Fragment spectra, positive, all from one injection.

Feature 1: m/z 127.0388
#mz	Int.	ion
81.034	999	C5H5O+ (CH2O2 lost)
109.029	777	C6H5O2+ (H2O lost)
127.039	287	C6H7O3+ precursor
108.045	15
80.050	11
-> Ion formula C6H7O3+; adduct and structure open. Retention time: 1.8 min.

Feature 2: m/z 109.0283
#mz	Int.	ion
81.033	999	C5H5O+ (CO lost)
109.028	110	C6H5O2+ precursor
80.049	58
82.065	26
79.054	24
86.004	17
-> Ion formula C6H5O2+; adduct and structure open. Retention time: 1.9 min.
Chance of each structure: 1,2-Benzoquinone, O=C1C=CC=CC1=O as [M+H]+ (30%); 1,4-benzoquinone, O=C1C=CC(=O)C=C1 as [M+H]+ (20%); 5-Hydroxymethyl-2-furancarboxaldehyde, O=Cc1ccc(CO)o1 as [M+H-H2O]+ (5%); Hydroxyquinol, Oc1ccc(O)c(O)c1 as [M+H-H2O]+ (4%); something else (41%)

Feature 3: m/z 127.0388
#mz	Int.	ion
81.033	999	C5H5O+ (CH2O2 lost)
109.028	771	C6H5O2+ (H2O lost)
127.039	277	C6H7O3+ precursor
108.044	14
-> Ion formula C6H7O3+; adduct and structure open. Retention time: 1.9 min.

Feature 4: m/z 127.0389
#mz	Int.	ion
81.033	999	C5H5O+ (CH2O2 lost)
109.028	790	C6H5O2+ (H2O lost)
127.039	242	C6H7O3+ precursor
108.044	11
-> Ion formula C6H7O3+; adduct and structure open. Retention time: 2.0 min.

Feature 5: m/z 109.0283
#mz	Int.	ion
81.033	999	C5H5O+ (CO lost)
109.028	104	C6H5O2+ precursor
80.049	42
82.065	25
86.062	15
97.970	15
-> Ion formula C6H5O2+; adduct and structure open. Retention time: 2.0 min.
Chance of each structure: 1,2-Benzoquinone, O=C1C=CC=CC1=O as [M+H]+ (30%); 1,4-benzoquinone, O=C1C=CC(=O)C=C1 as [M+H]+ (20%); 5-Hydroxymethyl-2-furancarboxaldehyde, O=Cc1ccc(CO)o1 as [M+H-H2O]+ (5%); Hydroxyquinol, Oc1ccc(O)c(O)c1 as [M+H-H2O]+ (4%); something else (41%)

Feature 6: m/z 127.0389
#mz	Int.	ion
81.033	999	C5H5O+ (CH2O2 lost)
109.028	784	C6H5O2+ (H2O lost)
127.039	269	C6H7O3+ precursor
108.044	12
80.049	10
-> Ion formula C6H7O3+; adduct and structure open. Retention time: 2.1 min.

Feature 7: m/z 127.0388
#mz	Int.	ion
81.033	999	C5H5O+ (CH2O2 lost)
109.028	773	C6H5O2+ (H2O lost)
127.039	272	C6H7O3+ precursor
108.044	11
-> Ion formula C6H7O3+; adduct and structure open. Retention time: 2.1 min.

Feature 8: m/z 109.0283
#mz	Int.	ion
81.033	999	C5H5O+ (CO lost)
109.028	101	C6H5O2+ precursor
80.049	59
82.065	33
81.070	18
78.013	16
79.054	16
-> Ion formula C6H5O2+; adduct and structure open. Retention time: 2.2 min.
Chance of each structure: 1,2-Benzoquinone, O=C1C=CC=CC1=O as [M+H]+ (30%); 1,4-benzoquinone, O=C1C=CC(=O)C=C1 as [M+H]+ (20%); 5-Hydroxymethyl-2-furancarboxaldehyde, O=Cc1ccc(CO)o1 as [M+H-H2O]+ (5%); Hydroxyquinol, Oc1ccc(O)c(O)c1 as [M+H-H2O]+ (4%); something else (41%)

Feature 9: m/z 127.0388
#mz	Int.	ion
81.033	999	C5H5O+ (CH2O2 lost)
109.028	789	C6H5O2+ (H2O lost)
127.039	246	C6H7O3+ precursor
108.044	11
-> Ion formula C6H7O3+; adduct and structure open. Retention time: 2.2 min.

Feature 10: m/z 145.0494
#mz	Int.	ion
99.044	999	C5H7O2+ (CH2O2 lost)
145.049	786	C6H9O4+ precursor
114.986	705
127.039	487	C6H7O3+ (H2O lost)
79.021	398
85.028	336	C4H5O2+ (C2H4O2 lost)
97.028	331	C5H5O2+ (CH4O2 lost)
105.981	284
123.991	223
115.039	157	C5H7O3+ (CH2O lost)
81.033	141	C5H5O+ (CH2O2 + H2O lost)
100.075	89
121.966	85
134.919	79
98.060	72
98.096	70
128.070	67
85.065	45
86.060	32
88.039	32
109.028	29
87.044	25
-> Ion formula C6H9O4+; adduct and structure open. Retention time: 2.2 min.

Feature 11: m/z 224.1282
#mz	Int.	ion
93.070	999	C7H9+
165.054	569	C9H9O3+ (C3H9N lost)
121.065	531	C8H9O+
224.128	282	C12H18NO3+ precursor
79.054	253	C6H7+
134.956	149
90.948	145
133.948	142
119.933	129
155.975	117
118.925	110
91.054	103	C7H7+
150.951	103
136.076	87	C8H10NO+ (C4H8O2 lost)
217.269	68
92.082	65
151.959	64
80.017	60
132.034	58
80.905	55
107.085	54	C8H11+
217.934	52
85.992	52
159.946	50
-> Ion formula C12H18NO3+; adduct and structure open. Retention time: 2.2 min.

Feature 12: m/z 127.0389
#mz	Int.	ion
81.033	999	C5H5O+ (CH2O2 lost)
109.028	762	C6H5O2+ (H2O lost)
127.039	221	C6H7O3+ precursor
-> Ion formula C6H7O3+; adduct and structure open. Retention time: 2.3 min.

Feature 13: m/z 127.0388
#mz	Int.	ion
81.033	999	C5H5O+ (CH2O2 lost)
109.028	767	C6H5O2+ (H2O lost)
127.039	252	C6H7O3+ precursor
108.044	12
-> Ion formula C6H7O3+; adduct and structure open. Retention time: 2.4 min.

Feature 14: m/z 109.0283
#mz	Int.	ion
81.033	999	C5H5O+ (CO lost)
109.028	100	C6H5O2+ precursor
80.049	64
79.054	34
95.009	28
81.070	26
82.065	23
-> Ion formula C6H5O2+; adduct and structure open. Retention time: 2.4 min.
Chance of each structure: 1,4-benzoquinone, O=C1C=CC(=O)C=C1 as [M+H]+ (23%); 1,2-Benzoquinone, O=C1C=CC=CC1=O as [M+H]+ (15%); 5-Hydroxymethyl-2-furancarboxaldehyde, O=Cc1ccc(CO)o1 as [M+H-H2O]+ (14%); Pyrogallol, Oc1cccc(O)c1O as [M+H-H2O]+ (4%); Hydroxyquinol, Oc1ccc(O)c(O)c1 as [M+H-H2O]+ (3%); something else (41%)

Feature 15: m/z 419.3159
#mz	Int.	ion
149.023	999	C8H5O3+
85.101	794	C6H13+
167.034	136	C8H7O4+
293.175	119	C17H25O4+
127.148	77	C9H19+
275.163	31
293.914	31
128.880	30
213.012	28
250.025	28
330.286	26
202.122	25
-> Ion formula C26H43O4+; adduct and structure open. Class: Benzene and substituted derivatives. Retention time: 2.4 min.

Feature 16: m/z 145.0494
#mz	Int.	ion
99.044	999	C5H7O2+ (CH2O2 lost)
145.049	778	C6H9O4+ precursor
127.039	475	C6H7O3+ (H2O lost)
114.986	390
97.028	314	C5H5O2+ (CH4O2 lost)
85.028	308	C4H5O2+ (C2H4O2 lost)
79.021	196
81.033	133	C5H5O+ (CH2O2 + H2O lost)
115.039	133	C5H7O3+ (CH2O lost)
123.991	129
105.981	112
98.060	71
128.070	69
98.096	65
121.966	63
100.076	60
109.028	39
134.920	31
85.065	29
87.044	23
126.055	22
84.992	21
-> Ion formula C6H9O4+; adduct and structure open. Retention time: 2.4 min.

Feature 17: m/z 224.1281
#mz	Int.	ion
93.070	999	C7H9+
165.055	585	C9H9O3+ (C3H9N lost)
121.065	417	C8H9O+
79.054	287	C6H7+
119.932	229
224.128	198	C12H18NO3+ precursor
118.925	154
150.951	137
134.956	130
133.948	116
91.054	106	C7H7+
178.946	79
119.049	75	C8H7O+
95.049	73	C6H7O+
136.076	70	C8H10NO+ (C4H8O2 lost)
151.959	67
101.922	67
153.112	55
151.025	54
139.006	50
134.983	47
-> Ion formula C12H18NO3+; adduct and structure open. Retention time: 2.5 min.
Chance of each structure for C12H18NO3 [M]+: tyrosine betaine, C[N+](C)(C)C(Cc1ccc(O)cc1)C(=O)O (10%); C[N+](C)(C)CC(OC(=O)O)c1ccccc1 (in silico) (5%); something else (85%)

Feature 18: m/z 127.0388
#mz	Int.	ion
81.033	999	C5H5O+ (CH2O2 lost)
109.028	766	C6H5O2+ (H2O lost)
127.039	241	C6H7O3+ precursor
108.044	12
-> Ion formula C6H7O3+; adduct and structure open. Retention time: 2.5 min.

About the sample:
MS platform: Orbitrap Fusion
Preparation in this study: Standard dissolved in DMSO, then diluted with water to 1:4 DMSO:water. Analysed on an Orbitrap Fusion with MS and MS/MS.
Run type: standard
Material: globomycin standard
Method: positive mode, Orbitrap Fusion
Dataset: Globomycin standard mass spectrums positive and negative mode MS and MS/MS
Tags: Globomycin standard
